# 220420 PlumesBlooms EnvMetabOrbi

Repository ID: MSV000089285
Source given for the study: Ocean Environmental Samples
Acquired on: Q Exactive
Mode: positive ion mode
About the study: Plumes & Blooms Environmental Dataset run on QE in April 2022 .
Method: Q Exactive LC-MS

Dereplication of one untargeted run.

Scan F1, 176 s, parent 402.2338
major (10-100%) | 239.1491 [C10H23O6+],89.0598 [C4H9O2+],133.0860 [C6H13O3+],367.1023,349.0914,367.1402,321.0968,349.1286,303.0867
minor (0-10%) | 321.1333,339.1075,385.1070,303.1226,331.1187,275.0915,402.2362 [precursor],75.0444 [C3H7O2+],385.1510,293.1014,231.1023,285.1127,177.1122 [C8H17O4+]
Identity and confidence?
C16H36NO10+; most likely C16H32O10 as [M+NH4]+. No structure assigned. Likely class: Organooxygen compounds. Estimated probability 0.96.

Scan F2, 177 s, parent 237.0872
major (10-100%) | 219.0770 [C11H11N2O3+ (H2O lost)],237.0871 [precursor],121.0286 [C7H5O2+],117.1025,100.0759 [C5H10NO+],219.1101,220.0968
minor (0-10%) | 99.0917,193.0986,176.0708 [C10H10NO2+ (CH3NO2 lost)],135.0804 [C9H11O+],177.0663 [C9H9N2O2+ (C2H4O2 lost)],89.0596 [C4H9O2+],219.1497,191.1186,113.0598,148.0757,178.0867,105.0702,191.0693,149.0961,177.0899
What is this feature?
C11H13N2O4+; most likely C11H12N2O4 as [M+H]+. No structure assigned. Estimated probability 0.82.

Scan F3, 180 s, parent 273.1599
major (10-100%) | 255.1495 [C16H19N2O+ (H2O lost)],273.1602 [precursor],240.1259 [C15H16N2O+•],226.1103 [C14H14N2O+•]
minor (0-10%) | 227.1183 [C14H15N2O+ (C2H6O lost)],225.1026
Annotation?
C16H21N2O2+; most likely C16H20N2O2 as [M+H]+. No structure assigned. Estimated probability 0.96.

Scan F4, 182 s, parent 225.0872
major (10-100%) | 207.0766 [C10H11N2O3+ (H2O lost)],225.0874 [precursor],161.0711 [C9H9N2O+ (CH2O2 + H2O lost)],181.0761,179.0819 [C9H11N2O2+ (CH2O2 lost)],207.1127
minor (0-10%) | 189.0660 [C10H9N2O2+ (2 H2O lost)],133.0762 [C8H9N2+ (C2H4O4 lost)],180.1028,197.0921,208.0969,180.0891,165.0910
Identity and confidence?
C10H13N2O4+; most likely C10H12N2O4 as [M+H]+. No structure assigned. Estimated probability 0.91.

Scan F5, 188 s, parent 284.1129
major (10-100%) | 266.1025 [C13H16NO5+ (H2O lost)],266.2110,284.1105 [precursor],238.1078 [C12H16NO4+ (CH2O2 lost)],267.1350,266.1395,220.0975 [C12H14NO3+ (CH2O2 + H2O lost)],192.1016 [C11H14NO2+ (C2H4O4 lost)],224.1286,239.1402,266.1762,224.0923 [C11H14NO4+ (C2H4O2 lost)],221.1182,267.0866 [C13H15O6+ (NH3 lost)],248.0925 [C13H14NO4+ (2 H2O lost)],151.0756 [C9H11O2+],206.0810 [C11H12NO3+ (C2H6O3 lost)],107.0853 [C8H11+],248.1302,249.1138,221.0817 [C12H13O4+ (CH5NO2 lost)],147.0802 [C10H11O+]
Best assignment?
Composition C13H18NO6+; not identified further. Estimated probability 0.97.
Chance of each structure for C13H17NO6 [M+H]+: COc1ncc(C)cc1CCC(O)(CC(=O)O)C(=O)O 0.29; none of these 0.71

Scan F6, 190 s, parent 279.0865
major (10-100%) | 279.0865 [precursor],219.0654 [C12H11O4+ (C2H4O2 lost)],111.0442 [C6H7O2+],221.0447 [C11H9O5+ (C3H6O lost)],261.0757 [C14H13O5+ (H2O lost)],191.0703 [C11H11O3+ (C3H4O3 lost)]
minor (0-10%) | 149.0235 [C8H5O3+],233.0804 [C13H13O4+ (CH2O2 lost)],163.0753 [C10H11O2+],149.0598 [C9H9O2+],195.0652 [C10H11O4+ (C4H4O2 lost)],233.1651,193.0493 [C10H9O4+ (C4H6O2 lost)],261.1235,146.0966,179.0341 [C9H7O4+],151.0390 [C8H7O3+],139.0755 [C8H11O2+],192.1017,233.1301,247.1085,177.0547
Which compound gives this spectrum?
C14H15O6+; most likely C14H14O6 as [M+H]+. No structure assigned. Estimated probability 0.94.

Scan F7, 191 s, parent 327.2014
major (10-100%) | 89.0598 [C4H9O2+],133.0860 [C6H13O3+],177.1123 [C8H17O4+]
minor (0-10%) | 327.2020 [precursor],87.0442,283.1754
Identity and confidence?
Composition C14H31O8+; not identified further. Likely class: Organooxygen compounds. Estimated probability 1.00.

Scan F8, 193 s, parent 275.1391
major (10-100%) | 243.1131 [C14H15N2O2+ (CH4O lost)],275.1403 [precursor],215.1183 [C13H15N2O+ (C2H4O2 lost)],239.0915,211.0965
minor (0-10%) | 179.0705 [C10H11O3+ (C5H8N2 lost)],221.0811,257.1296 [C15H17N2O2+ (H2O lost)],257.0924,229.0978,193.0860,136.0758,216.1383,151.0759,216.0767,229.1349,136.1122
What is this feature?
Composition C15H19N2O3+; not identified further. Estimated probability 0.99.

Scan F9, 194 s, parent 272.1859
major (10-100%) | 204.1234 [C9H18NO4+ (C5H8 lost)],272.1868 [precursor],254.1022,237.1125,101.0596 [C5H9O2+],168.1028 [C9H14NO2+],255.1244,140.1072 [C8H14NO+],237.0762,194.0811
minor (0-10%) | 254.1404,255.0860,219.1019,104.0707 [C4H10NO2+],226.1080,138.0913 [C8H12NO+],166.0861,209.0812,98.0603 [C5H8NO+],254.1757 [C14H24NO3+ (H2O lost)],149.0965 [C10H13O+],194.1180 [C11H16NO2+ (C3H10O2 lost)]
Best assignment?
Composition C14H26NO4+; not identified further. Estimated probability 0.91.

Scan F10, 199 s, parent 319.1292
major (10-100%) | 255.0767 [C14H11N2O3+ (C2H8O2 lost)],319.1283 [precursor],287.1031 [C15H15N2O4+ (CH4O lost)],273.0872 [C14H13N2O4+ (C2H6O lost)],301.1184 [C16H17N2O4+ (H2O lost)]
minor (0-10%) | 301.1544,227.0815,284.1189,273.1205,301.0832,302.1009,266.1112
Annotation?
Tentative composition C16H19N2O5+. Estimated probability 0.72.

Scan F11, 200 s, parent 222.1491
major (10-100%) | 222.1492 [precursor],150.0915 [C9H12NO+ (C4H8O lost)],108.0809 [C7H10N+]
minor (0-10%) | 204.1386 [C13H18NO+ (H2O lost)],122.0965 [C8H12N+],179.1067 [C11H15O2+ (C2H5N lost)],194.1541 [C12H20NO+ (CO lost)],99.0442 [C5H7O2+],106.0653 [C7H8N+],205.1223 [C13H17O2+ (NH3 lost)],80.0497 [C5H6N+],110.0966 [C7H12N+],79.0545 [C6H7+],124.1123 [C8H14N+ (C5H6O2 lost)],176.1435 [C12H18N+ (CH2O2 lost)],133.0647 [C9H9O+ (C4H11NO lost)],105.0700 [C8H9+],82.0653 [C5H8N+],137.0962 [C9H13O+ (C4H7NO lost)],108.0446 [C6H6NO+],107.0856 [C8H11+],177.1272 [C12H17O+ (CH3NO lost)]
Annotation?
Composition C13H20NO2+; not identified further. Estimated probability 1.00.

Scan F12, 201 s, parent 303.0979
major (10-100%) | 303.0978 [precursor],285.0874 [C15H13N2O4+ (H2O lost)],271.0716 [C14H11N2O4+ (CH4O lost)]
minor (0-10%) | 242.0815 [C14H12NO3+ (CH3NO2 lost)],227.0832,95.0858,285.1191,286.1366
Annotation?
Tentative composition C15H15N2O5+. Estimated probability 0.74.
